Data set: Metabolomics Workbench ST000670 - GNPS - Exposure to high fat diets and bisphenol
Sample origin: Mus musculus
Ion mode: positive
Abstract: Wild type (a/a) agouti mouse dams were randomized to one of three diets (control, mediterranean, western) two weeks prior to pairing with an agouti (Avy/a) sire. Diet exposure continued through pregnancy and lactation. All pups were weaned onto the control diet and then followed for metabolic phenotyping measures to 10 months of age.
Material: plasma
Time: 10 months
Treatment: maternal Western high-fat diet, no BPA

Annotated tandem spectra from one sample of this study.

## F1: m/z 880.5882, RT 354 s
880.587, int 1448 C45H87NO13P+ (precursor)
863.564, int 1315 C45H84O13P+ loss of NH3
768.553, int 307
756.553, int 903 C42H79NO8P+
603.535, int 10000 C39H71O4+
-> Fragments are those of a phosphatidylinositol. Mass fits PI 36:2, C45H83O13P, as [M+NH4]+. Only the total of carbons and double bonds is known.

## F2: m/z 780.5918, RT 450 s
780.587, int 10000 C45H83NO7P+ (precursor)
746.566, int 1692
639.571, int 6743 C43H75O3+
605.550, int 2991 C39H73O4+
184.074, int 213
-> Ion formula C45H83NO7P+; adduct and structure open. Class: Glycerophospholipids.

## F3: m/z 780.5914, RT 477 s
780.589, int 10000 C45H83NO7P+ (precursor)
762.578, int 111 C45H81NO6P+ loss of H2O
721.478, int 110
639.570, int 1050 C43H75O3+
597.485, int 87
484.282, int 218 C25H43NO6P+
420.324, int 1674
361.274, int 2455 C23H37O3+
335.330, int 119 C23H43O+
322.346, int 99 C22H44N+
269.226, int 80
203.179, int 94
-> C45H83NO7P+; most likely C45H82NO7P as [M+H]+. No structure assigned. Class: Glycerophospholipids.

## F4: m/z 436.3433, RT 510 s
436.340, int 5352 C26H46NO4+ (precursor)
419.321, int 577
391.284, int 6055 C24H39O4+ loss of C2H7N
279.158, int 1587 C16H23O4+
261.146, int 546
167.035, int 1866
149.023, int 10000 C8H5O3+
113.133, int 526 C8H17+
71.087, int 356
-> C26H46NO4+; most likely C26H42O4 as [M+NH4]+. No structure assigned. Class: Benzene and substituted derivatives.

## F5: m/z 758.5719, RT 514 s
758.569, int 10000 C42H81NO8P+ (precursor)
749.745, int 93
749.616, int 83
749.562, int 78
735.734, int 292
735.572, int 74
630.618, int 90
503.105, int 142
429.086, int 103
415.038, int 74
359.026, int 91
299.060, int 223
184.073, int 2402 C5H15NO4P+
-> [M+H]+ of PC 34:2, C42H80NO8P (rule-based lipid annotation).

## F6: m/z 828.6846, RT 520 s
828.684, int 10000 C48H95NO7P+ (precursor)
810.709, int 118
808.580, int 3076
769.480, int 129
749.511, int 243
687.627, int 159 C45H83O4+
645.484, int 99
625.515, int 178 C34H74O7P+
184.073, int 1804 C5H15NO4P+
-> ether phosphatidylcholine; PC O-40:2; C48H94NO7P; [M+H]+. Sum composition; the individual chains are not resolved.

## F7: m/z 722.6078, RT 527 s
722.608, int 2363 C47H80NO4+ (precursor)
705.580, int 342
690.636, int 3225
687.570, int 530 C47H75O3+ loss of H2O + NH3
369.352, int 10000 C27H45+
319.226, int 370
301.215, int 347
-> Lipid CE 20:4;O2 (C47H76O4, [M+NH4]+); chains and positions are not fixed.

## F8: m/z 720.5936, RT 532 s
720.584, int 3381 C47H78NO4+ (precursor)
703.567, int 800 C47H75O4+ loss of NH3
679.567, int 645 C45H75O4+ loss of C2H3N
579.533, int 1115 C37H71O4+
369.351, int 10000 C27H45+
335.221, int 908 C20H31O4+
317.211, int 580 C20H29O3+
-> C47H78NO4+; most likely C47H74O4 as [M+NH4]+. No structure assigned. Class: Steroids and steroid derivatives.
Structure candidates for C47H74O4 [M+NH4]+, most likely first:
CCCCCC(O)C=CC1C(=O)C=CC1CC=CCCCC(=O)OC1CCC2(C)C(=CCC3C2CCC2(C)C(C(C)CCCC(C)C)CCC32)C1 (0.60)
not listed (0.40)

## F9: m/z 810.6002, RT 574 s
810.602, int 10000 C46H85NO8P+ (precursor)
808.584, int 2408
786.598, int 732
749.510, int 177
625.513, int 106 C34H74O7P+
577.517, int 101 C37H69O4+
184.073, int 1868 C5H15NO4P+
-> Level 3: PC 38:4 | C46H84NO8P | [M+H]+. Sum composition; the individual chains are not resolved.

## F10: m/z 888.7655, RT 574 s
871.737, int 5378 C55H99O7+ loss of NH3
871.687, int 3690
853.733, int 1223
815.695, int 10000 C51H93NO6+•
815.633, int 2737
815.553, int 369
810.599, int 9128
808.574, int 582
798.659, int 550
787.603, int 1354
745.591, int 605
623.504, int 3745
621.493, int 673
617.513, int 733 C39H69O5+
615.500, int 6020 C39H67O5+
603.534, int 426 C39H71O4+
602.526, int 412
601.519, int 2279 C39H69O4+
600.507, int 1108 C39H68O4+•
599.501, int 1201 C39H67O4+
597.485, int 1040
591.496, int 3059 C37H67O5+
589.483, int 2721 C37H65O5+
577.517, int 1425 C37H69O4+
575.504, int 6568 C37H67O4+
574.491, int 378
573.484, int 641 C37H65O4+
569.456, int 599
567.437, int 2364
541.418, int 445
518.427, int 704
493.404, int 407
337.273, int 1140 C21H37O3+
277.216, int 382
231.174, int 385
184.072, int 1882 C9H12O4+•
-> Ion formula C55H102NO7+; adduct and structure open. Class: Glycerolipids.

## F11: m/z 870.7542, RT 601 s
870.749, int 10000 C55H100NO6+ (precursor)
868.739, int 431
867.966, int 347
853.726, int 5518 C55H97O6+ loss of NH3
835.716, int 551 C55H95O5+ loss of H2O + NH3
601.515, int 503 C39H69O4+
599.501, int 8164 C39H67O4+
575.501, int 704 C37H67O4+
573.485, int 9731 C37H65O4+
571.471, int 773 C37H63O4+
337.273, int 316
263.236, int 494 C18H31O+
-> Level 3: TG 52:5 | C55H96O6 | [M+NH4]+.

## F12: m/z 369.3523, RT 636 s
369.351, int 10000 C27H45+ (precursor)
287.273, int 714 C21H35+ loss of C6H10
273.257, int 540 C20H33+ loss of C7H12
259.242, int 869 C19H31+
257.226, int 744 C19H29+
247.241, int 408 C18H31+
243.210, int 1039 C18H27+
233.226, int 608 C17H29+
229.194, int 566 C17H25+
219.210, int 457 C16H27+
217.194, int 449 C16H25+
215.179, int 1035 C16H23+
205.194, int 330 C15H25+
203.179, int 677 C15H23+
201.163, int 586 C15H21+
189.163, int 714 C14H21+
187.147, int 321 C14H19+
175.147, int 1367 C13H19+
163.147, int 495 C12H19+
161.132, int 2959 C12H17+
159.116, int 381 C12H15+
149.132, int 1101 C11H17+
147.116, int 2930 C11H15+
145.100, int 282 C11H13+
135.116, int 1644 C10H15+
133.101, int 891 C10H13+
123.116, int 523 C9H15+
121.101, int 627 C9H13+
119.085, int 707 C9H11+
109.101, int 696 C8H13+
107.085, int 358 C8H11+
105.070, int 355 C8H9+
95.086, int 752 C7H11+
93.070, int 287 C7H9+
83.086, int 286 C6H11+
81.071, int 677 C6H9+
-> Ion formula C27H45+; adduct and structure open. Class: Steroids and steroid derivatives. May be an in-source fragment.

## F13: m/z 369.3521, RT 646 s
369.351, int 10000 C27H45+ (precursor)
287.273, int 629 C21H35+ loss of C6H10
273.257, int 501 C20H33+ loss of C7H12
259.242, int 708 C19H31+
257.226, int 656 C19H29+
247.241, int 379 C18H31+
243.210, int 866 C18H27+
233.225, int 504 C17H29+
229.194, int 511 C17H25+
219.210, int 383 C16H27+
217.194, int 431 C16H25+
215.178, int 939 C16H23+
205.194, int 306 C15H25+
203.179, int 621 C15H23+
201.163, int 562 C15H21+
189.163, int 695 C14H21+
187.147, int 309 C14H19+
175.147, int 1260 C13H19+
163.147, int 461 C12H19+
161.132, int 2896 C12H17+
159.116, int 385 C12H15+
149.132, int 1089 C11H17+
147.116, int 2903 C11H15+
145.100, int 324 C11H13+
135.116, int 1658 C10H15+
133.100, int 896 C10H13+
123.116, int 499 C9H15+
121.100, int 601 C9H13+
119.085, int 812 C9H11+
109.101, int 586 C8H13+
107.085, int 299 C8H11+
105.070, int 310 C8H9+
95.086, int 598 C7H11+
93.070, int 261 C7H9+
83.086, int 261 C6H11+
81.070, int 553 C6H9+
-> Ion formula C27H45+; adduct and structure open. Class: Steroids and steroid derivatives.

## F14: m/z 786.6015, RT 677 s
786.598, int 10000 C44H85NO8P+ (precursor)
591.570, int 1060 C39H75O3+
565.552, int 292 C37H73O3+
184.072, int 2471 C5H15NO4P+
-> phosphatidylcholine; PC 36:2; C44H84NO8P; [M+H]+. Only the total of carbons and double bonds is known.

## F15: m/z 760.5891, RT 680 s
760.583, int 10000 C42H83NO8P+ (precursor)
695.572, int 3691
580.535, int 589
327.229, int 209 C15H36O5P+
184.072, int 2319 C5H15NO4P+
-> PC 34:1, C42H82NO8P, [M+H]+; phosphatidylcholine by its class-specific fragments. Only the total of carbons and double bonds is known.

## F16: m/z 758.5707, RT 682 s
758.569, int 10000 C42H81NO8P+ (precursor)
756.128, int 90
694.617, int 71
694.535, int 260 C37H77NO8P+ loss of C5H4
690.616, int 283
579.531, int 1732 C37H71O4+
369.350, int 746 C27H45+
184.072, int 2308 C5H15NO4P+
-> PC 34:2, C42H80NO8P, [M+H]+; phosphatidylcholine by its class-specific fragments.
